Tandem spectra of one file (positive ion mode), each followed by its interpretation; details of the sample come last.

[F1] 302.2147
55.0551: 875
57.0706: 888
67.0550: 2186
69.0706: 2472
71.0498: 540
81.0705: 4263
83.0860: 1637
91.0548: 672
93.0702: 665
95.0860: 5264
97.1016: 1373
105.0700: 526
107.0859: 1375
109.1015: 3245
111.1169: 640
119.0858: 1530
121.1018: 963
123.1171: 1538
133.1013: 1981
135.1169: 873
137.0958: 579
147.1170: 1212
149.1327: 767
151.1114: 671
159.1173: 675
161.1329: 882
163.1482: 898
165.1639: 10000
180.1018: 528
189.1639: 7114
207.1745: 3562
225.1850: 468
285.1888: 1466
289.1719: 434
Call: Tentative composition C16H32NO2S+. Confidence 0.81. Elutes at 264 s.

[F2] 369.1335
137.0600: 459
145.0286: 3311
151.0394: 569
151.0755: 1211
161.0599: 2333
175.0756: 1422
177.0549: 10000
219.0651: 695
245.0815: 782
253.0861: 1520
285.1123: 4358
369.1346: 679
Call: [M+H]+, C21H20O6, COc1cc(C=CC(=O)CC(=O)C=Cc2ccc(O)c(OC)c2)ccc1O, curcumin [level 2] The spectrum does not separate it from COc1ccc(C=CC(=O)CC(=O)C=Cc2cccc(O)c2OC)cc1O. Elutes at 277 s.

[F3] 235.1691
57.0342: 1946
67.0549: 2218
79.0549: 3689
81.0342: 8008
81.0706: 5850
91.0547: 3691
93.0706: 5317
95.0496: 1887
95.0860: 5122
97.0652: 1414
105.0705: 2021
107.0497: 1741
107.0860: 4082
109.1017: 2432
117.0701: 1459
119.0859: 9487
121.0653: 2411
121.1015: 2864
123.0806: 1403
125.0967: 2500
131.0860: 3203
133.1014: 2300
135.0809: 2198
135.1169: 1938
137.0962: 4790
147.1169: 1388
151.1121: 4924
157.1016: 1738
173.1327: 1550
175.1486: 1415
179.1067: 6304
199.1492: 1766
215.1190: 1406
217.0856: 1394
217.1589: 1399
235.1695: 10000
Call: Ion formula C15H23O2+; adduct and structure open. Confidence 1.00. Elutes at 270 s.

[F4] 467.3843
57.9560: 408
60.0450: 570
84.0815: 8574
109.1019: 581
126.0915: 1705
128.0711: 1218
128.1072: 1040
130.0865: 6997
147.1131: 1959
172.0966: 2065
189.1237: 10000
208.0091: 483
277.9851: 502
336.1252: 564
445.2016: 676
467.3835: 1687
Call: C27H51N2O4+; most likely C27H50N2O4 as [M+H]+. No structure assigned. Confidence 0.90. Elutes at 278 s.

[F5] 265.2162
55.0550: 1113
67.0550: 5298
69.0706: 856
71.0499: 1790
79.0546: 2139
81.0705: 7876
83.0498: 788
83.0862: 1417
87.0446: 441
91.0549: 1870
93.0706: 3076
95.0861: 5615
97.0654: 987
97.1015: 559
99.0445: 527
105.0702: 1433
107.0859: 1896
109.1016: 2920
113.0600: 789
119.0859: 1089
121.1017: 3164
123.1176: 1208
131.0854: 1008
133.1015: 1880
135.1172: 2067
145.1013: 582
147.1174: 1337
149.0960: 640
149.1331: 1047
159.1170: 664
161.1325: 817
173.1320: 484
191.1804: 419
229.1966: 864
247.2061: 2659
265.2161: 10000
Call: Ion formula C17H29O2+; adduct and structure open. Confidence 1.00. Elutes at 271 s.

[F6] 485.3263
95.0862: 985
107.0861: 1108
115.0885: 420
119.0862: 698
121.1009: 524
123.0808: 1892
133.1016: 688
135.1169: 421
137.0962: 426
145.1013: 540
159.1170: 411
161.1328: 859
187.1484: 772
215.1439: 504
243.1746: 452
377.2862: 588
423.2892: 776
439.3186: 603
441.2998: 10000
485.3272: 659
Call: Ion formula C30H45O5+; adduct and structure open. Confidence 0.99. Elutes at 273 s.

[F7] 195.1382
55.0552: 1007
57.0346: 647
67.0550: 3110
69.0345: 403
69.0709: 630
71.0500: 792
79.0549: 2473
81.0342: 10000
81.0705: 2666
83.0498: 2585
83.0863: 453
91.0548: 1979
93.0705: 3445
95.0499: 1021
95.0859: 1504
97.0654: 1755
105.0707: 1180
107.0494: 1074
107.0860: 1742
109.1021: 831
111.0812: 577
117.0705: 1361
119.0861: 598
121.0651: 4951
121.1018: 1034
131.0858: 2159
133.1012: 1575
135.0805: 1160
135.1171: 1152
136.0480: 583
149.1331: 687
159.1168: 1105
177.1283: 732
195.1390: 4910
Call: Ion formula C12H19O2+; adduct and structure open. Confidence 1.00. Elutes at 271 s.

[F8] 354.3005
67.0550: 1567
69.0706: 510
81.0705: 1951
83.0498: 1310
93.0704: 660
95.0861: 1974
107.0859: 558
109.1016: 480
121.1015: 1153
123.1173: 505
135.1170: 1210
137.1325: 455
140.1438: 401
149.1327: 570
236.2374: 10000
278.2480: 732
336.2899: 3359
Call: C21H40NO3+; most likely C21H39NO3 as [M+H]+. No structure assigned. Confidence 0.90. Elutes at 261 s.

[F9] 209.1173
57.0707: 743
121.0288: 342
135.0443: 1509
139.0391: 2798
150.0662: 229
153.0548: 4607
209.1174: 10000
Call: Ion formula C12H17O3+; adduct and structure open. Confidence 0.99. Elutes at 268 s.

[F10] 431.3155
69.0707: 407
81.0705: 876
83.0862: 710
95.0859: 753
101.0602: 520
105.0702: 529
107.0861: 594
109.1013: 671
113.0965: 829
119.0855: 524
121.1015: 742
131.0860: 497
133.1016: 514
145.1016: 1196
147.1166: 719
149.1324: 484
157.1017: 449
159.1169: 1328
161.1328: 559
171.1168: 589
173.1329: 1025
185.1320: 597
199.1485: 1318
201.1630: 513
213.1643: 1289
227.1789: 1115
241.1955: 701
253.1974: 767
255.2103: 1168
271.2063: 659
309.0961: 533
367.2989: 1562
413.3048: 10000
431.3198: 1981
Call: Ion formula C27H43O4+; adduct and structure open. Likely class: Steroids and steroid derivatives. Confidence 1.00. Elutes at 268 s.

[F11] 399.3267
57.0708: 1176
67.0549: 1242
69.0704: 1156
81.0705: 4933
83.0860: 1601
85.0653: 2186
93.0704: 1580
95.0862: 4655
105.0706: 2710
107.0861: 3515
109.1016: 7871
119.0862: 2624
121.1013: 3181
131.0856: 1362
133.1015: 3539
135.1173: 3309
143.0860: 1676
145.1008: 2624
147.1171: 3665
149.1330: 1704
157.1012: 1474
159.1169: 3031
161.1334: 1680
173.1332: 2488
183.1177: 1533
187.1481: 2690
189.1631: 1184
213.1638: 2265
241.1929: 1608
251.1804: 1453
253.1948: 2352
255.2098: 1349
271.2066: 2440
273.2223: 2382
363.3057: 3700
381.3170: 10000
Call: Ion formula C27H43O2+; adduct and structure open. Confidence 1.00. Elutes at 272 s.

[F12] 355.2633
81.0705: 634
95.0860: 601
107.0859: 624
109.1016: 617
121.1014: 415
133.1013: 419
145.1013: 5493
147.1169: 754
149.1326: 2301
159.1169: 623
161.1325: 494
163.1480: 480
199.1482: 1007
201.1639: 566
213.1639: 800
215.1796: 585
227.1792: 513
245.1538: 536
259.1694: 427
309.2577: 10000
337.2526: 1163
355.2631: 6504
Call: Ion formula C24H35O2+; adduct and structure open. Confidence 1.00. Elutes at 277 s.

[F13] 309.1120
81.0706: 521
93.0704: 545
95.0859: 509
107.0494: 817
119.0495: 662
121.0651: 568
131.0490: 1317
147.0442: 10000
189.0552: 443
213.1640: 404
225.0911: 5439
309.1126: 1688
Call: C19H16O4, [M+H]+: Bisdemethoxycurcumin or an isomer (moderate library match). O=C(C=Cc1ccc(O)cc1)CC(=O)C=Cc1ccc(O)cc1 The isomer 5-hydroxy-1,7-bis(4-hydroxyphenyl)hepta-1,4,6-trien-3-one (O=C(C=Cc1ccc(O)cc1)C=C(O)C=Cc1ccc(O)cc1) fits about as well. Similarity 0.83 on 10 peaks. Elutes at 271 s.

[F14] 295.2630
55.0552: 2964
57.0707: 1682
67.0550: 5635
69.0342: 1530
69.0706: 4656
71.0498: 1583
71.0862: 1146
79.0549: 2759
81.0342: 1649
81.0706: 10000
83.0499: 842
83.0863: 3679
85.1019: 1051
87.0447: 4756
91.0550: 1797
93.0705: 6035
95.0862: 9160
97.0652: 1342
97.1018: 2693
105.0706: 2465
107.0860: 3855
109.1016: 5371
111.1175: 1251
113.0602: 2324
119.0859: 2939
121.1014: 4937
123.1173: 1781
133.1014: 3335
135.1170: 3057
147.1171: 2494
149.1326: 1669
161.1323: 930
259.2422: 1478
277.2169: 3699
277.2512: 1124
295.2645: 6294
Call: Ion formula C19H35O2+; adduct and structure open. Confidence 0.99. Elutes at 267 s.

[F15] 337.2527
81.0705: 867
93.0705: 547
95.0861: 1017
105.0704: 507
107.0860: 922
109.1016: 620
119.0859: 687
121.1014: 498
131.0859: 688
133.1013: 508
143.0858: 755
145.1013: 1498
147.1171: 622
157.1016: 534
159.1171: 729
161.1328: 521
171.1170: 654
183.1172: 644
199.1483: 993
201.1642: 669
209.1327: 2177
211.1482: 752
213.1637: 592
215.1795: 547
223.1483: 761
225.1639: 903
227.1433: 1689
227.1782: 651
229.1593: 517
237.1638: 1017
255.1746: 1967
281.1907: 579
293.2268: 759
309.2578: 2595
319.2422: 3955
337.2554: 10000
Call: Ion formula C24H33O+; adduct and structure open. Confidence 0.90. Elutes at 277 s.

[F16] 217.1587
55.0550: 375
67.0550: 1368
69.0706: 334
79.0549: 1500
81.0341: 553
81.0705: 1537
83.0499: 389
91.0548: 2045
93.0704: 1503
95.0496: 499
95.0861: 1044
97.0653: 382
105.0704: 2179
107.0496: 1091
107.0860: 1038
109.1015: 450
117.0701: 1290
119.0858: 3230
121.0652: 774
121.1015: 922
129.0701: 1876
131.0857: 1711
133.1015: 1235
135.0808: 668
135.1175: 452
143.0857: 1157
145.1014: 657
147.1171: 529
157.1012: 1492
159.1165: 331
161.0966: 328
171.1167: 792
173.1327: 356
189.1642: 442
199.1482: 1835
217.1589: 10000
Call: Ion formula C15H21O+; adduct and structure open. Confidence 1.00. Elutes at 264 s.

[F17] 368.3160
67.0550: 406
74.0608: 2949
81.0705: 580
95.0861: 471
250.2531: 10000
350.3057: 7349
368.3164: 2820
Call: Ion formula C22H42NO3+; adduct and structure open. Confidence 0.98. Elutes at 266 s.

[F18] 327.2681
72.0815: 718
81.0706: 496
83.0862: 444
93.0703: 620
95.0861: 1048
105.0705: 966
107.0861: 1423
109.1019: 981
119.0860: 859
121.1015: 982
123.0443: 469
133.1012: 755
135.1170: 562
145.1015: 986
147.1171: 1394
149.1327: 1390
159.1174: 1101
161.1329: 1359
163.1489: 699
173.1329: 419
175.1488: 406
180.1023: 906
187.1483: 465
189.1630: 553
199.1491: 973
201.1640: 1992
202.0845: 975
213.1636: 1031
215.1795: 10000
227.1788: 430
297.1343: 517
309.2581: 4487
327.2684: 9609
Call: Ion formula C23H35O+; adduct and structure open. Confidence 1.00. Elutes at 266 s.
Candidates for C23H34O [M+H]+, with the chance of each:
  C=C1C=CCC23CCC4C(CCC5CC(O)CCC54C)C2CCC13 (0.07)
  C#CC(C)C1CCC2C3CC=C4CC(O)CCC4(C)C3CCC12C (0.06)
  CC1CC(O)CC2CCC3=C4CCC5CCCCC5C4=CCC3C12 (0.03)
  something else (0.84)

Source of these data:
Sample origin: Homo sapiens
MS platform: Q Exactive
Run details: method: C18 reverse phase, ESI positive, Q Exactive; clinical group: rheumatoid arthritis; extract: methanol-water (1:1); treatment: anti-inflammatory diet; time: visit T3; material: feces
Dataset: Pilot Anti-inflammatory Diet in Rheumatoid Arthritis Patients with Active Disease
Tags: rheumatoid arthritis, diet
